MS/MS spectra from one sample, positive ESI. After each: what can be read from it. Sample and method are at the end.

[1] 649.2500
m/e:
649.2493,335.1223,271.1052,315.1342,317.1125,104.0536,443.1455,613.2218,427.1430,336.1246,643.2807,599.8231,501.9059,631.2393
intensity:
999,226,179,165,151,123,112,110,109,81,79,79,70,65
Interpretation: Level 4: C26H33FN10O9 | [M+H]+.
Fragment ions: 317.1125 C16H17N2O5+; 613.2218 C26H31N9O9+•; 631.2393 C26H32FN10O8+ (loss of H2O); 649.2493 C26H34FN10O9+ (precursor)

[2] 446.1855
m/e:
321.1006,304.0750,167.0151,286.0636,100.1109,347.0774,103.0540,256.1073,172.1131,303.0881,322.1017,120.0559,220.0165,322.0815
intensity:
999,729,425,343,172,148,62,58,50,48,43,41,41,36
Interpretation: Likely formula C21H27N5O4S ([M+H]+, ion C21H28N5O4S+). Likely class: Benzene and substituted derivatives. (p = 0.94).
Fragment ions: 103.0540 C8H7+; 120.0559 C6H6N3+; 167.0151 C8H7O2S+; 220.0165 C9H6N3O2S+; 286.0636 C14H12N3O2S+; 304.0750 C14H14N3O3S+; 321.1006 C14H17N4O3S+

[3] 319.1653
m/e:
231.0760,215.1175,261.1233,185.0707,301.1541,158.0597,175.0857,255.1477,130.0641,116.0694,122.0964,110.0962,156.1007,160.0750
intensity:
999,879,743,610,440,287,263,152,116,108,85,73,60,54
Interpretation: Likely formula C17H22N2O4 ([M+H]+, ion C17H23N2O4+). (p = 0.76).
Fragment ions: 110.0962 C7H12N+; 122.0964 C8H12N+; 130.0641 C9H8N+; 158.0597 C10H8NO+; 160.0750 C10H10NO+; 175.0857 C10H11N2O+; 185.0707 C11H9N2O+; 215.1175 C13H15N2O+; 231.0760 C12H11N2O3+ (loss of C5H12O); 261.1233 C14H17N2O3+ (loss of C3H6O); 301.1541 C17H21N2O3+ (loss of H2O)

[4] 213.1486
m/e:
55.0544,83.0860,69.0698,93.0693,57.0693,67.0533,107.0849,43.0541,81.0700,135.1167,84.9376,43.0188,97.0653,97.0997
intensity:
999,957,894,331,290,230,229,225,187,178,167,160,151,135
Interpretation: The ion is C12H21O3+. (p = 1.00).
Fragment ions: 43.0541 C3H7+; 55.0544 C4H7+; 57.0693 C4H9+; 67.0533 C5H7+; 69.0698 C5H9+; 81.0700 C6H9+; 83.0860 C6H11+; 93.0693 C7H9+; 97.0653 C6H9O+; 107.0849 C8H11+; 135.1167 C10H15+ (loss of C2H6O3)

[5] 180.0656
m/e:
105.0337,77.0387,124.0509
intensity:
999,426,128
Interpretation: The ion is C9H10NO3+. Likely class: Benzene and substituted derivatives. (p = 1.00).
Fragment ions: 77.0387 C6H5+; 105.0337 C7H5O+ (loss of C2H5NO2); 124.0509 C7H8O2+•

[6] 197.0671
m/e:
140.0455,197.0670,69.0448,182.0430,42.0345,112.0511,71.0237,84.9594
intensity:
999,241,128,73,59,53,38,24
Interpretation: Likely formula C7H8N4O3 ([M+H]+, ion C7H9N4O3+). Likely class: Imidazopyrimidines. (p = 0.97).
Structure candidates for C7H8N4O3 [M+H]+, most likely first: 1,7-dimethyluric acid, Cn1c(=O)[nH]c2[nH]c(=O)n(C)c2c1=O 0.18; none of these 0.82
Fragment ions: 42.0345 C2H4N+; 69.0448 C3H5N2+; 112.0511 C4H6N3O+ (loss of C3H3NO2); 140.0455 C5H6N3O2+ (loss of C2H3NO); 197.0670 C7H9N4O3+ (precursor)

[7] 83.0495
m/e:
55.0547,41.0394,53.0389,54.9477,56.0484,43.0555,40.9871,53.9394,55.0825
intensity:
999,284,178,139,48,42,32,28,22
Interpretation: The ion is C5H7O+. May be an in-source fragment. (p = 0.94).
Fragment ions: 41.0394 C3H5+ (loss of C2H2O); 53.0389 C4H5+ (loss of CH2O); 55.0547 C4H7+ (loss of CO)

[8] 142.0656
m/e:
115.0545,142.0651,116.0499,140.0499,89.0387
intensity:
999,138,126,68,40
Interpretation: The ion is C10H8N+. (p = 0.99).
Structure candidates for C10H7N [M+H]+, most likely first: 3H-indene-5-carbonitrile, N#Cc1ccc2c(c1)CC=C2 0.13; 3H-indene-4-carbonitrile, N#Cc1cccc2c1CC=C2 0.09; none of these 0.78
Fragment ions: 89.0387 C7H5+ (loss of C3H3N); 115.0545 C9H7+ (loss of HCN); 116.0499 C8H6N+ (loss of C2H2); 142.0651 C10H8N+ (precursor)

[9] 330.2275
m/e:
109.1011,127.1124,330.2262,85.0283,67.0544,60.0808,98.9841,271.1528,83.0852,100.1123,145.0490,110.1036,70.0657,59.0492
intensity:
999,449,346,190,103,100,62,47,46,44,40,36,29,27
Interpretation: The ion is C17H32NO5+. (p = 1.00).
Fragment ions: 60.0808 C3H10N+; 67.0544 C5H7+; 83.0852 C6H11+; 85.0283 C4H5O2+; 100.1123 C6H14N+; 109.1011 C8H13+; 127.1124 C8H15O+; 145.0490 C6H9O4+; 330.2262 C17H32NO5+ (precursor)

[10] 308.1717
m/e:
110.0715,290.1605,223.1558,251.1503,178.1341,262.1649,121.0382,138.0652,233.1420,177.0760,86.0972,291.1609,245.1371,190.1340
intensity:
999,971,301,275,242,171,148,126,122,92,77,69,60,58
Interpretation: Likely formula C14H21N5O3 ([M+H]+, ion C14H22N5O3+). Likely class: Carboxylic acids and derivatives. (p = 0.92).
Structure candidates for C14H21N5O3 [M+H]+, most likely first: CC(C)CC1NC(=O)CNC(=O)C(Cc2cnc[nH]2)NC1=O (in silico) 0.11; CC(C)CC1NC(=O)C(Cc2cnc[nH]2)NC(=O)CNC1=O (in silico) 0.09; none of these 0.80
Fragment ions: 86.0972 C5H12N+; 110.0715 C5H8N3+; 138.0652 C6H8N3O+; 177.0760 C8H9N4O+; 178.1341 C10H16N3+; 190.1340 C11H16N3+; 223.1558 C11H19N4O+ (loss of C3H3NO2); 251.1503 C12H19N4O2+ (loss of C2H3NO); 290.1605 C14H20N5O2+ (loss of H2O)

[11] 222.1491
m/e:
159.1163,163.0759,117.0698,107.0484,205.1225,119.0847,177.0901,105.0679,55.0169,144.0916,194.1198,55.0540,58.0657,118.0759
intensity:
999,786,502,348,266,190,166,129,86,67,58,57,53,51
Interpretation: The ion is C13H20NO2+. Likely class: Phenylpropanoic acids. (p = 1.00).
Fragment ions: 55.0169 C3H3O+; 55.0540 C4H7+; 58.0657 C3H8N+; 107.0484 C7H7O+; 117.0698 C9H9+; 119.0847 C9H11+; 159.1163 C12H15+ (loss of CH5NO2); 163.0759 C10H11O2+ (loss of C3H9N); 177.0901 C11H13O2+ (loss of C2H7N); 205.1225 C13H17O2+ (loss of NH3)

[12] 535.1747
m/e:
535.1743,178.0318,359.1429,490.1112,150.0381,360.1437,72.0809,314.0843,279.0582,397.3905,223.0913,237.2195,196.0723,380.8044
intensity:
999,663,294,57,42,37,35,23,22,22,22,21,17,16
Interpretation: Likely formula C25H30N2O9S ([M+H]+, ion C25H31N2O9S+). Likely class: Benzothiazepines. (p = 0.92).
Structure candidates for C25H30N2O9S [M+H]+, most likely first: CN(C)CCN1C(=O)C(OC2OC(C(=O)O)C(O)C(O)C2O)C(c2ccc(O)cc2)Sc2ccccc21 (in silico) 0.16; none of these 0.84
Fragment ions: 72.0809 C4H10N+; 150.0381 C8H8NS+; 178.0318 C9H8NOS+; 359.1429 C19H23N2O3S+; 535.1743 C25H31N2O9S+ (precursor)

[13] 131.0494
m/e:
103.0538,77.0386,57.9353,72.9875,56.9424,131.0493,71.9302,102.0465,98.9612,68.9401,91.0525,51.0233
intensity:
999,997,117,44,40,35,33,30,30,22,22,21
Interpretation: The ion is C9H7O+. (p = 0.99).
Fragment ions: 77.0386 C6H5+ (loss of C3H2O); 103.0538 C8H7+ (loss of CO); 131.0493 C9H7O+ (precursor)

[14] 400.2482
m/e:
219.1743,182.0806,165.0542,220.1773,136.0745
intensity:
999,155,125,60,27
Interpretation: Likely formula C24H33NO4 ([M+H]+, ion C24H34NO4+). Likely class: Carboxylic acids and derivatives. (p = 0.98).
Structure candidates for C24H33NO4 [M+H]+, most likely first: CC(C)(C)c1cc(CNC(Cc2ccc(O)cc2)C(=O)O)cc(C(C)(C)C)c1O (in silico) 0.21; none of these 0.79
Fragment ions: 165.0542 C9H9O3+; 182.0806 C9H12NO3+; 219.1743 C15H23O+

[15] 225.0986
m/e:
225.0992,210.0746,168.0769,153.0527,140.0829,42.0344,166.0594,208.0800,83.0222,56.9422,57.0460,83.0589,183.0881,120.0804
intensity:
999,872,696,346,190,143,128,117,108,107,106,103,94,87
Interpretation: Likely formula C9H12N4O3 ([M+H]+, ion C9H13N4O3+). Likely class: Imidazopyrimidines. (p = 0.98).
Structure candidates for C9H12N4O3 [M+H]+, most likely first: Theacrine, Cn1c(=O)c2c(n(C)c1=O)n(C)c(=O)n2C 0.47; none of these 0.53
Fragment ions: 42.0344 C2H4N+; 120.0804 C8H10N+; 153.0527 C6H7N3O2+•; 168.0769 C7H10N3O2+ (loss of C2H3NO); 183.0881 C7H11N4O2+ (loss of C2H2O); 210.0746 C8H10N4O3+•; 225.0992 C9H13N4O3+ (precursor)

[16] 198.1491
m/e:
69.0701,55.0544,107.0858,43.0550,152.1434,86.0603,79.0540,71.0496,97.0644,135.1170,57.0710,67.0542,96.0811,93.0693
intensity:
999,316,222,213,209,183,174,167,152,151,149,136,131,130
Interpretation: The ion is C11H20NO2+. (p = 0.99).
Structure candidates for C11H19NO2 [M+H]+, most likely first: azacyclododecane-2,12-dione, O=C1CCCCCCCCCC(=O)N1 0.13; none of these 0.87
Fragment ions: 43.0550 C3H7+; 55.0544 C4H7+; 67.0542 C5H7+; 69.0701 C5H9+; 71.0496 C4H7O+; 79.0540 C6H7+; 86.0603 C4H8NO+; 93.0693 C7H9+; 96.0811 C6H10N+; 97.0644 C6H9O+; 107.0858 C8H11+ (loss of C3H9NO2); 135.1170 C10H15+ (loss of CH5NO2); 152.1434 C10H18N+ (loss of CH2O2)

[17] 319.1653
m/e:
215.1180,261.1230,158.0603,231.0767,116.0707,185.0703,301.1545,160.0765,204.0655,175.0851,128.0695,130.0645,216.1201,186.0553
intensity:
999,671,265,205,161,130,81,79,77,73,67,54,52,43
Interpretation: Likely formula C17H22N2O4 ([M+H]+, ion C17H23N2O4+). (p = 0.77).
Fragment ions: 116.0707 C5H10NO2+; 130.0645 C9H8N+; 158.0603 C10H8NO+; 160.0765 C10H10NO+; 185.0703 C11H9N2O+; 186.0553 C11H8NO2+; 204.0655 C11H10NO3+; 215.1180 C13H15N2O+; 231.0767 C12H11N2O3+ (loss of C5H12O); 261.1230 C14H17N2O3+ (loss of C3H6O); 301.1545 C17H21N2O3+ (loss of H2O)

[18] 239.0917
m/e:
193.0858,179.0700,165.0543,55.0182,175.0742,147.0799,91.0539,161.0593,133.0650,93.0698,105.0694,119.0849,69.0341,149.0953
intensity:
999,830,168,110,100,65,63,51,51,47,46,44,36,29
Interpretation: Level 3: related to the [M+H]+ ion of 7,8-dihydroxy-3,5,7-trimethyl-8H-isochromen-6-one, CC1=CC2=C(C)C(=O)C(C)(O)C(O)C2=CO1, with +O (+15.9949 Da). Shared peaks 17, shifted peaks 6. That gives C12H14O5 ([M+H]+). The formula is firmer than the structure.
Fragment ions: 55.0182 C3H3O+; 91.0539 C7H7+; 93.0698 C7H9+; 105.0694 C8H9+; 119.0849 C9H11+; 133.0650 C9H9O+; 147.0799 C10H11O+ (loss of C2H4O4); 149.0953 C10H13O+ (loss of C2H2O4); 161.0593 C10H9O2+ (loss of C2H6O3); 179.0700 C10H11O3+ (loss of C2H4O2); 193.0858 C11H13O3+ (loss of CH2O2)

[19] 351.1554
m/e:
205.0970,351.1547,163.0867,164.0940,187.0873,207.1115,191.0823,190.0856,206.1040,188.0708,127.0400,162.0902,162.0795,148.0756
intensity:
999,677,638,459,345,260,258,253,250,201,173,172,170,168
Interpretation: The ion is C17H23N2O6+. This ion alone may not settle the call. (p = 0.93).
Fragment ions: 148.0756 C9H10NO+; 162.0795 C9H10N2O+•; 163.0867 C9H11N2O+; 164.0940 C9H12N2O+•; 187.0873 C11H11N2O+; 188.0708 C11H10NO2+; 190.0856 C11H12NO2+; 191.0823 C10H11N2O2+; 205.0970 C11H13N2O2+; 206.1040 C11H14N2O2+•; 351.1547 C17H23N2O6+ (precursor)

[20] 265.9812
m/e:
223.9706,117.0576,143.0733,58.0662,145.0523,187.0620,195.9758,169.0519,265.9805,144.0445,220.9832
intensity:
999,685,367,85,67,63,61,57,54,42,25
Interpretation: Likely formula C11H8BrNO2 ([M+H]+, ion C11H9BrNO2+). (p = 0.73).
Fragment ions: 117.0576 C8H7N+•; 143.0733 C10H9N+•; 144.0445 C9H6NO+; 195.9758 C8H7BrN+ (loss of C3H2O2); 223.9706 C9H7BrNO+ (loss of C2H2O); 265.9805 C11H9BrNO2+ (precursor)

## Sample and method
Sample origin: Homo sapiens
Mass spectrometer: 6545 Q-TOF LC/MS
Sample: dose: 50 uL injection
Project: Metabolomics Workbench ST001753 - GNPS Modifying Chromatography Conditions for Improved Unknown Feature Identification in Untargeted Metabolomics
